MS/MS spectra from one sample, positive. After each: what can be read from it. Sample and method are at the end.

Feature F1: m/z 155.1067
low: 155.1067 [C9H15O2+ (precursor)]	113.0597 [C6H9O2+ (loss of C3H6)]	99.0441 [C5H7O2+ (loss of C4H8)]	95.0492 [C6H7O+ (loss of C3H8O)]	91.0543 [C7H7+ (loss of C2H8O2)]	81.0701 [C6H9+ (loss of C3H6O2)]	81.0337 [C5H5O+ (loss of C4H10O)]	69.0702 [C5H9+ (loss of C4H6O2)]	69.0339 [C4H5O+ (loss of C5H10O)]	57.0340 [C3H5O+ (loss of C6H10O)]
mid: 137.0961 [C9H13O+ (loss of H2O)]	127.1118 [C8H15O+ (loss of CO)]	119.0856 [C9H11+ (loss of 2 H2O)]	99.0805 [C6H11O+ (loss of C3H4O)]	93.0700 [C7H9+ (loss of C2H6O2)]	71.0495 [C4H7O+ (loss of C5H8O)]	55.0548 [C4H7+]
high: 109.1013 [C8H13+ (loss of CH2O2)]	95.0856 [C7H11+ (loss of C2H4O2)]	85.0286 [C4H5O2+ (loss of C5H10)]	71.0859 [C5H11+ (loss of C4H4O2)]	67.0546 [C5H7+ (loss of C4H8O2)]
-> Composition C9H15O2+; not identified further. (p = 1.00). RT = 207 s

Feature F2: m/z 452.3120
low: 408.3224 [C23H42N3O3+ (loss of CO2)]	112.0870 [C5H10N3+]	95.0604 [C5H7N2+]	83.0605 [C4H7N2+]
mid: 406.3065 [C23H40N3O3+ (loss of CH2O2)]	156.0769 [C6H10N3O2+]
high: 452.3123 [C24H42N3O5+ (precursor)]	110.0713 [C5H8N3+]
-> Ion C24H42N3O5+, likely [M+H]+ of C24H41N3O5; structure open. Class: Carboxylic acids and derivatives. (p = 0.92). RT = 210 s.
Ranked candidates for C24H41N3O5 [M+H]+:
  O=C(O)CCCCCCCCCCCCCCCCC(=O)NC(Cc1cnc[nH]1)C(=O)O (in silico) (9%)
  O=C(CCCCCCCC1OC1CCCCCCCCO)NC(Cc1cnc[nH]1)C(=O)O (in silico) (5%)
  not listed (86%)

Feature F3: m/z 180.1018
low: 163.0755 [C10H11O2+ (loss of NH3)]	162.0914 [C10H12NO+ (loss of H2O)]	147.0443	136.1122 [C9H14N+ (loss of CO2)]	135.0805 [C9H11O+ (loss of CH3NO)]	134.0964 [C9H12N+ (loss of CH2O2)]	133.1012	122.0969 [C8H12N+ (loss of C2H2O2)]	121.0888	121.0651 [C8H9O+ (loss of C2H5NO)]	119.0856 [C9H11+ (loss of CH3NO2)]	116.0020	110.0965 [C7H12N+ (loss of C3H2O2)]	107.0855 [C8H11+ (loss of C2H3NO2)]	105.0700 [C8H9+ (loss of C2H5NO2)]	97.9914	93.0699 [C7H9+ (loss of C3H5NO2)]	91.0543 [C7H7+ (loss of C3H7NO2)]	56.9653
mid: 138.0914 [C8H12NO+ (loss of C2H2O)]	120.0809 [C8H10N+ (loss of C2H4O2)]
high: 180.1020 [C10H14NO2+ (precursor)]
-> Composition C10H14NO2+; not identified further. (p = 0.99). RT = 213 s

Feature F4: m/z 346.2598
mid: 302.1742	195.1380	189.1123 [C9H17O4+]	180.1020 [C10H14NO2+]	159.1170 [C12H15+]	149.1326 [C11H17+]	133.1012 [C10H13+]	125.0962 [C8H13O+]	121.1012	119.0856 [C9H11+]	97.1012 [C7H13+]	95.0856 [C7H11+]	93.0700 [C7H9+]	83.0857 [C6H11+]	69.0702 [C5H9+]	67.0546 [C5H7+]
high: 275.2002 [C18H27O2+ (loss of H9NO3)]	173.1175 [C9H17O3+]	155.1067 [C9H15O2+]	109.1013 [C8H13+]	107.0856 [C8H11+]	81.0701 [C6H9+]
-> Composition C18H36NO5+; not identified further. (p = 1.00). RT = 214 s

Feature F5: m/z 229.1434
low: 147.1169 [C11H15+ (loss of CH6O4)]	137.0961 [C9H13O+ (loss of C3H8O3)]	119.0856 [C9H11+]	111.0805 [C7H11O+]	95.0856 [C7H11+]	91.0542 [C7H7+]	83.0857 [C6H11+]	81.0701 [C6H9+]	71.0494 [C4H7O+]	59.0496 [C3H7O+]
mid: 212.2009	173.1173 [C9H17O3+ (loss of C3H4O)]	155.1067 [C9H15O2+ (loss of C3H6O2)]	57.0340 [C3H5O+]
high: 229.1434 [C12H21O4+ (precursor)]	109.1012 [C8H13+]	67.0546 [C5H7+]
-> Ion C12H21O4+, likely [M+H]+ of C12H20O4; structure open. (p = 0.95). RT = 214 s

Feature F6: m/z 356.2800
low: 338.2696 [C20H36NO3+ (loss of H2O)]	321.2422 [C20H33O3+ (loss of H2O + NH3)]	296.2582 [C18H34NO2+ (loss of C2H4O2)]	185.1360	126.0912 [C7H12NO+]	121.1012	119.0855 [C9H11+]	107.0855 [C8H11+]	95.0855 [C7H11+]	93.0699 [C7H9+]	83.0857 [C6H11+]
mid: 166.1227 [C10H16NO+]	130.1227 [C7H16NO+]	81.0700 [C6H9+]
high: 202.1437 [C10H20NO3+]	184.1332 [C10H18NO2+]
-> Composition C20H38NO4+; not identified further. (p = 0.98). RT = 220 s

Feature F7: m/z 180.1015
low: 162.0913 [C10H12NO+ (loss of H2O)]	161.1327	147.0440	136.1121 [C9H14N+ (loss of CO2)]	134.0961 [C9H12N+ (loss of CH2O2)]	133.1012	121.1011	121.0887	119.0853 [C9H11+ (loss of CH3NO2)]	116.0019	110.0964 [C7H12N+ (loss of C3H2O2)]	105.0699 [C8H9+ (loss of C2H5NO2)]	97.9914	95.0856 [C7H11+ (loss of C3H3NO2)]	93.0700 [C7H9+ (loss of C3H5NO2)]	91.0541 [C7H7+ (loss of C3H7NO2)]	81.0700 [C6H9+ (loss of C4H5NO2)]	79.0543 [C6H7+]	56.9653
mid: 138.0913 [C8H12NO+ (loss of C2H2O)]	120.0808 [C8H10N+ (loss of C2H4O2)]
high: 180.1019 [C10H14NO2+ (precursor)]
-> Composition C10H14NO2+; not identified further. May be an in-source fragment. (p = 0.99). RT = 224 s

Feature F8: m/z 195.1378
mid: 195.1376 [C12H19O2+ (precursor)]	177.1273 [C12H17O+ (loss of H2O)]	159.1169 [C12H15+ (loss of 2 H2O)]	131.0855 [C10H11+ (loss of C2H8O2)]	121.1012	117.0699 [C9H9+ (loss of C3H10O2)]	105.0699 [C8H9+ (loss of C4H10O2)]	97.0648 [C6H9O+ (loss of C6H10O)]	91.0543 [C7H7+]	83.0856 [C6H11+]	83.0493 [C5H7O+]	69.0702 [C5H9+]	55.0547 [C4H7+]
high: 149.1325 [C11H17+ (loss of CH2O2)]	135.1168	133.1012 [C10H13+ (loss of C2H6O2)]	107.0855 [C8H11+ (loss of C4H8O2)]	95.0855 [C7H11+]	93.0699 [C7H9+]	81.0700 [C6H9+]	79.0544 [C6H7+]	67.0546 [C5H7+]
-> Composition C12H19O2+; not identified further. (p = 1.00). RT = 224 s

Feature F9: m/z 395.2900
low: 378.2627 [C22H36NO4+ (loss of NH3)]	169.0974 [C8H13N2O2+]	133.1011 [C10H13+]	126.0914 [C7H12NO+]	121.1011	119.0854 [C9H11+]	107.0855 [C8H11+]	93.0699 [C7H9+]
mid: 359.2687 [C22H35N2O2+ (loss of 2 H2O)]	348.2535 [C21H34NO3+ (loss of CH5NO)]	330.2424 [C21H32NO2+ (loss of CH7NO2)]	245.1897 [C17H25O+]	141.0657 [C6H9N2O2+]	109.1012 [C8H13+]	95.0855 [C7H11+]	88.0758 [C4H10NO+]	87.0918 [C4H11N2+]	81.0700 [C6H9+]	67.0546 [C5H7+]
high: 395.2923 [C22H39N2O4+ (precursor)]	377.2799 [C22H37N2O3+ (loss of H2O)]	70.0655 [C4H8N+]
-> Composition C22H39N2O4+; not identified further. (p = 0.99). RT = 226 s

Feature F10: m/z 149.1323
low: 95.0856 [C7H11+ (loss of C4H6)]	91.0542 [C7H7+ (loss of C4H10)]	83.0856 [C6H11+ (loss of C5H6)]	69.0702 [C5H9+ (loss of C6H8)]	55.0547 [C4H7+ (loss of C7H10)]
mid: 121.1012	79.0544 [C6H7+ (loss of C5H10)]	67.0546 [C5H7+ (loss of C6H10)]
high: 149.1325 [C11H17+ (precursor)]	107.0856 [C8H11+ (loss of C3H6)]	93.0699 [C7H9+ (loss of C4H8)]	81.0701 [C6H9+ (loss of C5H8)]
-> Composition C11H17+; not identified further. (p = 1.00). RT = 227 s

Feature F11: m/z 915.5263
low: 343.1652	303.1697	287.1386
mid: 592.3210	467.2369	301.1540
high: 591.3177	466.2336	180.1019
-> Unassigned. RT = 229 s

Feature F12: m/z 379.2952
low: 255.1743	245.1899 [C17H25O+]	227.1795	147.1168 [C11H15+]	133.1011 [C10H13+]	121.1012	119.0855 [C9H11+]	113.0598 [C6H9O2+]	109.1012 [C8H13+]	107.0855 [C8H11+]	93.0699 [C7H9+]	83.0857 [C6H11+]	81.0700 [C6H9+]	70.0654 [C4H8N+]	69.0702 [C5H9+]	67.0546 [C5H7+]
mid: 362.2682 [C22H36NO3+ (loss of NH3)]	361.2849 [C22H37N2O2+ (loss of H2O)]	344.2587 [C22H34NO2+ (loss of H2O + NH3)]	95.0856 [C7H11+]
high: 379.2957 [C22H39N2O3+ (precursor)]	72.0811 [C4H10N+]
-> Ion C22H39N2O3+, likely [M+H]+ of C22H38N2O3; structure open. (p = 0.84). RT = 233 s

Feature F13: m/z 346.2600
high: 293.2107 [C18H29O3+ (loss of 2 H2O + NH3)]	275.2004 [C18H27O2+ (loss of H9NO3)]	180.1018 [C10H14NO2+]	153.1275 [C10H17O+]	150.0913 [C9H12NO+]	147.1168 [C11H15+]	135.1168	133.1012 [C10H13+]	121.1012	119.0855 [C9H11+]	109.1012 [C8H13+]	107.0856 [C8H11+]	99.0805 [C6H11O+]	95.0855 [C7H11+]	93.0699 [C7H9+]	83.0857 [C6H11+]	83.0493 [C5H7O+]	81.0701 [C6H9+]	79.0545 [C6H7+]	69.0702 [C5H9+]	67.0546 [C5H7+]	55.0548 [C4H7+]
-> Composition C18H36NO5+; not identified further. (p = 1.00). RT = 234 s

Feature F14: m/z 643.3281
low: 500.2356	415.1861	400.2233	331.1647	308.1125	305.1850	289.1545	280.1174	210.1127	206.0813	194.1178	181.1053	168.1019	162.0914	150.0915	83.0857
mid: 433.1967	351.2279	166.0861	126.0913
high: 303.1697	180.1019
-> Not annotated. RT = 234 s

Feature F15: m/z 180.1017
low: 163.1117	162.0914 [C10H12NO+ (loss of H2O)]	152.0532	136.1122 [C9H14N+ (loss of CO2)]	135.1166	134.0963 [C9H12N+ (loss of CH2O2)]	133.1012	121.0887	121.0653 [C8H9O+ (loss of C2H5NO)]	119.0854 [C9H11+ (loss of CH3NO2)]	116.0019	110.0965 [C7H12N+ (loss of C3H2O2)]	108.0811 [C7H10N+ (loss of C3H4O2)]	107.0855 [C8H11+ (loss of C2H3NO2)]	107.0731	97.9914	93.0699 [C7H9+ (loss of C3H5NO2)]	91.0542 [C7H7+ (loss of C3H7NO2)]	56.9653
mid: 138.0913 [C8H12NO+ (loss of C2H2O)]	120.0808 [C8H10N+ (loss of C2H4O2)]
high: 180.1019 [C10H14NO2+ (precursor)]
-> Composition C10H14NO2+; not identified further. (p = 0.99). RT = 235 s

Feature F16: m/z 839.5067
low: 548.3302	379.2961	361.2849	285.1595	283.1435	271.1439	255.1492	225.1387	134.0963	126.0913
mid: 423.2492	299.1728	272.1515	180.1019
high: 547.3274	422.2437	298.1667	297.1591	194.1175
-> Not annotated. RT = 237 s

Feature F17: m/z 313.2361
high: 277.2157 [C18H29O2+ (loss of 2 H2O)]	185.1171 [C10H17O3+]	165.1275 [C11H17O+]	151.1118 [C10H15O+]	149.1326 [C11H17+]	147.1168 [C11H15+]	142.1590	139.1117 [C9H15O+]	135.1168	133.1011 [C10H13+]	121.1012	111.0804 [C7H11O+]	109.1012 [C8H13+]	107.0855 [C8H11+]	99.0804 [C6H11O+]	95.0855 [C7H11+]	93.0699 [C7H9+]	83.0857 [C6H11+]	81.0700 [C6H9+]	71.0858 [C5H11+]	69.0702 [C5H9+]	67.0546 [C5H7+]
-> Composition C18H33O4+; not identified further. (p = 1.00). RT = 239 s

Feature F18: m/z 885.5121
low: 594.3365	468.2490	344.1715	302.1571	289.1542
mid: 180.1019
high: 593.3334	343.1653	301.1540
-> Not annotated. RT = 240 s

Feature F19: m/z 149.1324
low: 95.0855 [C7H11+ (loss of C4H6)]	91.0542 [C7H7+ (loss of C4H10)]	83.0857 [C6H11+ (loss of C5H6)]	69.0702 [C5H9+ (loss of C6H8)]	55.0548 [C4H7+ (loss of C7H10)]
mid: 121.1012	79.0544 [C6H7+ (loss of C5H10)]
high: 149.1326 [C11H17+ (precursor)]	107.0855 [C8H11+ (loss of C3H6)]	93.0699 [C7H9+ (loss of C4H8)]	81.0701 [C6H9+ (loss of C5H8)]	67.0546 [C5H7+ (loss of C6H10)]
-> Composition C11H17+; not identified further. (p = 1.00). RT = 240 s

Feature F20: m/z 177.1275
low: 135.1168	135.0804 [C9H11O+ (loss of C3H6)]	121.1012	119.0855 [C9H11+ (loss of C3H6O)]	119.0492 [C8H7O+ (loss of C4H10)]	105.0699 [C8H9+ (loss of C4H8O)]	97.0648 [C6H9O+ (loss of C6H8)]	95.0855 [C7H11+ (loss of C5H6O)]	95.0491 [C6H7O+ (loss of C6H10)]	69.0702 [C5H9+]
mid: 149.1326 [C11H17+ (loss of CO)]	133.1012 [C10H13+ (loss of C2H4O)]	131.0855 [C10H11+ (loss of C2H6O)]	117.0699 [C9H9+ (loss of C3H8O)]	107.0855 [C8H11+ (loss of C4H6O)]	91.0542 [C7H7+ (loss of C5H10O)]	81.0701 [C6H9+ (loss of C6H8O)]	79.0545 [C6H7+ (loss of C6H10O)]	67.0546 [C5H7+]
high: 177.1274 [C12H17O+ (precursor)]	159.1169 [C12H15+ (loss of H2O)]	93.0699 [C7H9+ (loss of C5H8O)]
-> Composition C12H17O+; not identified further. (p = 1.00). RT = 241 s

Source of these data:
Sample origin: Homo sapiens
Mass spectrometer: Q Exactive
Study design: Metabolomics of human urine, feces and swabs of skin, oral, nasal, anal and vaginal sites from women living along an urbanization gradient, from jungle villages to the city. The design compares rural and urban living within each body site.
Extract: ethanol-water (9:1)
Method: C18 positive ESI, Q Exactive
Clinical group: healthy
Material: feces
Study: Amerindians UrbanizationGradient
